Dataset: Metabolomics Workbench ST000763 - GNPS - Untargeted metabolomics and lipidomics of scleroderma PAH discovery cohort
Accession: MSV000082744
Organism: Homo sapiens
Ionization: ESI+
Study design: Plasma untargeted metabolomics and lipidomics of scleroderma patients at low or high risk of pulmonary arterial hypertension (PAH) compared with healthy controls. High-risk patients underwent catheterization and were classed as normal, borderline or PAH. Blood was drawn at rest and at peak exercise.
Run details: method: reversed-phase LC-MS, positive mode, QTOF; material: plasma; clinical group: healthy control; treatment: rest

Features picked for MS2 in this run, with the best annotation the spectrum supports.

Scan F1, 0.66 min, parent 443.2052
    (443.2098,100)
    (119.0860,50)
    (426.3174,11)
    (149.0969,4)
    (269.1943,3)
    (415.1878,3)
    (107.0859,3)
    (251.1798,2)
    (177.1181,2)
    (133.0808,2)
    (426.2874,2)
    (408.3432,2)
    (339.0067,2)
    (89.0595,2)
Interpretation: Ion formula C25H31O7+; adduct and structure open. This ion alone may not settle the call. Confidence 0.93.

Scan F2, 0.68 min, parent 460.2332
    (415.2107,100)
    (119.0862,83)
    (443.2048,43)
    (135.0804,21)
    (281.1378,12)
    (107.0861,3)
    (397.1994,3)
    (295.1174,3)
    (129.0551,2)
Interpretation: Ion C25H34NO7+, likely [M+NH4]+ of C25H30O7; structure open. Confidence 0.94.

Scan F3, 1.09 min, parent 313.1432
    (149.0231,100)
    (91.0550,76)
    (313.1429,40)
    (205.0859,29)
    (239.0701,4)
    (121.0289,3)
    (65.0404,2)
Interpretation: Ion formula C19H21O4+; adduct and structure open. May be an in-source fragment. Confidence 1.00.

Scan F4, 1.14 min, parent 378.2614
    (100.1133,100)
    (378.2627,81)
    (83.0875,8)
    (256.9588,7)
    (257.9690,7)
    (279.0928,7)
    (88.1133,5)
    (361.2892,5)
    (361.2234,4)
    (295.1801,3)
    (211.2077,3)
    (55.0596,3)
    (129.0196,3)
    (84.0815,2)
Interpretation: Ion C22H36NO4+, likely [M+H]+ of C22H35NO4; structure open. Confidence 0.91.

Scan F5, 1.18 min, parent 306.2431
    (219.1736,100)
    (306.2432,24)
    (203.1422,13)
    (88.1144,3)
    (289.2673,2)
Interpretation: Peaks explained: 219.1736 C15H23O+, 203.1422 C14H19O+. Ion formula C19H32NO2+; adduct and structure open. Likely class: Benzene and substituted derivatives. Confidence 1.00.

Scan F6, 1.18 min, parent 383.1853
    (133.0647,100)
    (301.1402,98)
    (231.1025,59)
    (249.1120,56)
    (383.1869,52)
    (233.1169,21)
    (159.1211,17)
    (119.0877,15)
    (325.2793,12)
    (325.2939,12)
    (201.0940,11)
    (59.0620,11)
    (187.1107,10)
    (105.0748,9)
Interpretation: Not annotated.

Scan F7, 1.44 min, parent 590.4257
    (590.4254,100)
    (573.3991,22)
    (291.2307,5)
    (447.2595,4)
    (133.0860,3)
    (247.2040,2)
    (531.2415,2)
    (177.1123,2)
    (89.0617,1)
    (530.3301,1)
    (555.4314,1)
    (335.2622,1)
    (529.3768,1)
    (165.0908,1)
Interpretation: Main product ions: 573.3991 C31H57O9+, 447.2595 C22H39O9+, 291.2307 C19H31O2+. Ion C31H60NO9+, likely [M+NH4]+ of C31H56O9; structure open. Likely class: Phenol ethers. Confidence 0.93.
Structure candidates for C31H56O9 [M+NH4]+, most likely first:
CCCCCCCCCc1ccc(OCCOCCOCCOCCOCCOCCOCCOCCO)cc1, p=0.43
CCCCCCC(C)(C)c1ccc(OCCOCCOCCOCCOCCOCCOCCOCCO)cc1, p=0.11
CCCCC(CCCC)c1ccc(OCCOCCOCCOCCOCCOCCOCCOCCO)cc1, p=0.04
CCC(C)CCC(CC)c1ccc(OCCOCCOCCOCCOCCOCCOCCOCCO)cc1, p=0.04
none of these, p=0.38

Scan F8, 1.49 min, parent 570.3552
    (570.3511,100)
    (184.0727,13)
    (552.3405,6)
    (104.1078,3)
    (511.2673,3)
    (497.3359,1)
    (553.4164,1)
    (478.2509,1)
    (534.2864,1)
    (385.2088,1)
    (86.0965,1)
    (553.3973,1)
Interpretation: Main product ions: 184.0727 C5H15NO4P+, 104.1078 C5H14NO+, 86.0965 C5H12N+. Level 3: LPC 22:5 | C30H52NO7P | [M+H]+.

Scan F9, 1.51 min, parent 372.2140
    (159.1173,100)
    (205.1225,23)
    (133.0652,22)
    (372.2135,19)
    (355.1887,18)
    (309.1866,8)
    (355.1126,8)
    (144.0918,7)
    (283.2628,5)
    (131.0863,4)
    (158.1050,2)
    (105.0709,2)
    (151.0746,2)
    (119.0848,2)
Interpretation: Ion C22H30NO4+, likely [M+NH4]+ of C22H26O4; structure open. Confidence 0.94.

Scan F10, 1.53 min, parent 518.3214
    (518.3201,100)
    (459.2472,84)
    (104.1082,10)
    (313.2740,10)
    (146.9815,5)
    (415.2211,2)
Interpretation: Losses: C3H9N (trimethylamine) to 459.2472. Diagnostic: 104.1082 choline. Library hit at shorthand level: LPC 16:0 | C24H50NO7P | [M+Na]+.

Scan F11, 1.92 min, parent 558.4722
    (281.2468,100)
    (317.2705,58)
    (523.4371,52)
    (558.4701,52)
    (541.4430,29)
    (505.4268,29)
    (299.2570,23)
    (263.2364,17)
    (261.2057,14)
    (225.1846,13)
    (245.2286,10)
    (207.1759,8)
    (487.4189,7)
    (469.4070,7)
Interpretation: Main product ions: 523.4371 C32H59O5+, 317.2705 C18H37O4+, 281.2468 C18H33O2+. Ion formula probably C32H64NO6+. Confidence 0.89.

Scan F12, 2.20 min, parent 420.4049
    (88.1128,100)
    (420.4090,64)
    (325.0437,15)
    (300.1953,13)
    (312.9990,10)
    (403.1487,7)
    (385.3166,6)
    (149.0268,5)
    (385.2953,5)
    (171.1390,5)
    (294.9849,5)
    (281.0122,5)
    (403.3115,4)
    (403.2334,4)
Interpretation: Not annotated.

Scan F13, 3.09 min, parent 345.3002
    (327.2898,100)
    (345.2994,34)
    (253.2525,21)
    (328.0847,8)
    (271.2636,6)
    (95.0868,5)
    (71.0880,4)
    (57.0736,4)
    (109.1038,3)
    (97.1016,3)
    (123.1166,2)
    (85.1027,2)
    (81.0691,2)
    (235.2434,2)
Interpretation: Ion formula C20H41O4+; adduct and structure open. Likely class: Glycerolipids. Confidence 1.00.

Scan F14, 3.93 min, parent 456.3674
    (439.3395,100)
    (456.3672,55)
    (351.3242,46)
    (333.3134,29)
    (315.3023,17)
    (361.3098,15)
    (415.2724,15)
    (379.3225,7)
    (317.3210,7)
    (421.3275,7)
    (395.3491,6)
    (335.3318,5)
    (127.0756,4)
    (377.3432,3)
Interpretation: Main product ions: 439.3395 C26H47O5+, 351.3242 C23H43O2+, 333.3134 C23H41O+, 315.3023 C23H39+. Ion C26H50NO5+, likely [M+NH4]+ of C26H46O5; structure open. Confidence 0.98.
Structure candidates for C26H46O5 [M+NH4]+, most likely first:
CCCCCCCCCCCCCCCCCC=C1CC(CO)(COC(C)=O)OC1=O, p=0.46
none of these, p=0.54

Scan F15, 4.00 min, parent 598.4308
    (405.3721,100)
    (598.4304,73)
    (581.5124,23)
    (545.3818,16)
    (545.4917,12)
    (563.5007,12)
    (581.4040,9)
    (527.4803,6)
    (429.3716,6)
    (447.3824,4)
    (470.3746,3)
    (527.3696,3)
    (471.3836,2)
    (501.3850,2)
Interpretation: Assigned ions: 581.4040 C33H57O8+, 545.3818 C33H53O6+, 429.3716 C29H49O2+, 405.3721 C27H49O2+. Ion C33H60NO8+, likely [M+NH4]+ of C33H56O8; structure open. Confidence 0.95.
Structure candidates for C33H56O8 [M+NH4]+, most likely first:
CCCCCCCCCCCCCCCCCCCCCc1cc(O)cc(OC2OC(C(=O)O)C(O)C(O)C2O)c1 (in silico), p=0.21
none of these, p=0.79

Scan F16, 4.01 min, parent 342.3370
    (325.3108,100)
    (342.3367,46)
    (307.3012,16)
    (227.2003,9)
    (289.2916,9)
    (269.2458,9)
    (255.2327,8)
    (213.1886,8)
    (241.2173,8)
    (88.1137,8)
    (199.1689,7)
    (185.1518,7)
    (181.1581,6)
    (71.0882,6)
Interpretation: Ion formula C21H44NO2+; adduct and structure open. Confidence 0.94.

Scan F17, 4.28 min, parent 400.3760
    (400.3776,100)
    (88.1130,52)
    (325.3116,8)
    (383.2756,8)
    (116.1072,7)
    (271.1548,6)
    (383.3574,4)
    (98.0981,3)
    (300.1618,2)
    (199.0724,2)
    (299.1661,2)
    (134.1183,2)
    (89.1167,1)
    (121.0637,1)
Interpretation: Peaks explained: 325.3116 C21H41O2+, 88.1130 C5H14N+. Ion C24H50NO3+, likely [M+H]+ of C24H49NO3; structure open. Confidence 0.94.
Structure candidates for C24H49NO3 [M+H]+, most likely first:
N,N-bis(3-hydroxypropyl)octadecanamide, CCCCCCCCCCCCCCCCCC(=O)N(CCCO)CCCO, p=0.10
N,N-bis(2-hydroxypropyl)octadecanamide, CCCCCCCCCCCCCCCCCC(=O)N(CC(C)O)CC(C)O, p=0.04
none of these, p=0.86

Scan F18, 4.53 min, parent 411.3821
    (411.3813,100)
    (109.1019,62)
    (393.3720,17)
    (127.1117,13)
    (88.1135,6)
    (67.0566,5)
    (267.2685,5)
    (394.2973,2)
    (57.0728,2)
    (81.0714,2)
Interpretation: Ion formula C26H51O3+; adduct and structure open. Confidence 1.00.

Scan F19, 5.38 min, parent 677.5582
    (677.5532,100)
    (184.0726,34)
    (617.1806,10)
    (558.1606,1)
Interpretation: SM 32:0;O2, C37H77N2O6P, [M+H]+; sphingomyelin by its class-specific fragments. Only the total of carbons and double bonds is known.

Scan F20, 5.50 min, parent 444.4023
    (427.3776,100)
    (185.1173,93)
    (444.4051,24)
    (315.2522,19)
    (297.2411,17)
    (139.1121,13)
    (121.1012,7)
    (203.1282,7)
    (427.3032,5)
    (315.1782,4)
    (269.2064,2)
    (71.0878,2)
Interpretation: Ion C26H54NO4+, likely [M+NH4]+ of C26H50O4; structure open. Likely class: Fatty Acyls. Confidence 1.00.
Structure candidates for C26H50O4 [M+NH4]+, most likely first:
Dioctyl sebacate, CCCCCCCCOC(=O)CCCCCCCCC(=O)OCCCCCCCC, p=0.30
bis (2ethylhexyl) sebacate, CCCCC(CC)COC(=O)CCCCCCCCC(=O)OCC(CC)CCCC, p=0.09
bis(6-methylheptyl) decanedioate, CC(C)CCCCCOC(=O)CCCCCCCCC(=O)OCCCCCC(C)C, p=0.07
none of these, p=0.54

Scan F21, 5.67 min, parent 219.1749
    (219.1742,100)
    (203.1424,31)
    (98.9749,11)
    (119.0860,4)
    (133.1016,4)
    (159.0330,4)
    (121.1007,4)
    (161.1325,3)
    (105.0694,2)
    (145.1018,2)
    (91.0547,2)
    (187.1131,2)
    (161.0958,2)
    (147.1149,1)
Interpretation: Ion formula C15H23O+; adduct and structure open. Confidence 1.00.
Structure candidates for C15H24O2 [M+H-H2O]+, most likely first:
3,5-Di-tert-butyl-4-hydroxybenzyl alcohol, CC(C)(C)c1cc(CO)cc(C(C)(C)C)c1O, p=0.30
none of these, p=0.70

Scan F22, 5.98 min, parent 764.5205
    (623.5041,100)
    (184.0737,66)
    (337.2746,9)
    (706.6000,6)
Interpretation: Fragments: 337.2746 C21H37O3+, 184.0737 C5H15NO4P+. Ion formula C43H75NO8P+; adduct and structure open. Likely class: Glycerophospholipids. Confidence 0.99.

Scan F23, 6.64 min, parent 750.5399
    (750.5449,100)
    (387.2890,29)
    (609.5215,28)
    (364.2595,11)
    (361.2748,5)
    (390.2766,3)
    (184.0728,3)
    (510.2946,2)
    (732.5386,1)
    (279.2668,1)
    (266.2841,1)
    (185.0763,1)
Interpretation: Main product ions: 387.2890 C25H39O3+, 364.2595 C18H39NO4P+, 361.2748 C23H37O3+. Ion formula C43H77NO7P+; adduct and structure open. Likely class: Glycerophospholipids. Confidence 1.00.

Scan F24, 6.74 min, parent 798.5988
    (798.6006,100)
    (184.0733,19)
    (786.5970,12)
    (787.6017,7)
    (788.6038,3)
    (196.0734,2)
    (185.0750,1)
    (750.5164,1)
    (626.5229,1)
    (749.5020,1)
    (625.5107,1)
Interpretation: Ion formula C45H85NO8P+; adduct and structure open. Likely class: Glycerophospholipids. Confidence 0.97.

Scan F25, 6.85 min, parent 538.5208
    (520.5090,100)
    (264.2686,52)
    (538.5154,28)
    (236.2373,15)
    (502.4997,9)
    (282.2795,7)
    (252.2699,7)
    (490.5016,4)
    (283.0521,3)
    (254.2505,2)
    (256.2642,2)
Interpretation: Assigned ions: 520.5090 C34H66NO2+, 264.2686 C18H34N+, 236.2373 C16H30N+. ceramide; Cer 18:1;O2/16:0; C34H67NO3; [M+H]+.

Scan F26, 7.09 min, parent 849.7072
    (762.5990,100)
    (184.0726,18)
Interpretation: Ion formula C47H98N2O8P+; adduct and structure open. Confidence 0.96.

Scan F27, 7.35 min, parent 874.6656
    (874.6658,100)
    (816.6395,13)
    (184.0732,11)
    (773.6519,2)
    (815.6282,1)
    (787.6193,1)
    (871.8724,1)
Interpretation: Lipid: PC O-44:7 (C52H92NO7P, [M+H]+).

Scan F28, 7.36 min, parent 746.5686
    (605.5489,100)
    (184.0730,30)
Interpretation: Ion formula C41H81NO8P+; adduct and structure open. Likely class: Glycerophospholipids. Confidence 0.99.

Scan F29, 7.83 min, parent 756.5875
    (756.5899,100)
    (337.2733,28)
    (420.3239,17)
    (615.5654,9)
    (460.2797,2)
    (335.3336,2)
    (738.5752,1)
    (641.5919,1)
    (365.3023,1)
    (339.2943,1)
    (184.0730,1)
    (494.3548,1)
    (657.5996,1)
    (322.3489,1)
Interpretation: Assigned ions: 460.2797 C23H43NO6P+, 420.3239 C22H47NO4P+, 337.2733 C21H37O3+, 335.3336 C23H43O+. Ion C43H83NO7P+, likely [M+H]+ of C43H82NO7P; structure open. Likely class: Glycerophospholipids. Confidence 0.99.

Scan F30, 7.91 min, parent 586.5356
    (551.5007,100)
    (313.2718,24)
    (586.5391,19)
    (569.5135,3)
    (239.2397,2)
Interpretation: Fragment formulas: 551.5007 C35H67O4+, 313.2718 C19H37O3+. Ion C35H72NO5+, likely [M+NH4]+ of C35H68O5; structure open. Likely class: Glycerolipids. Confidence 0.99.
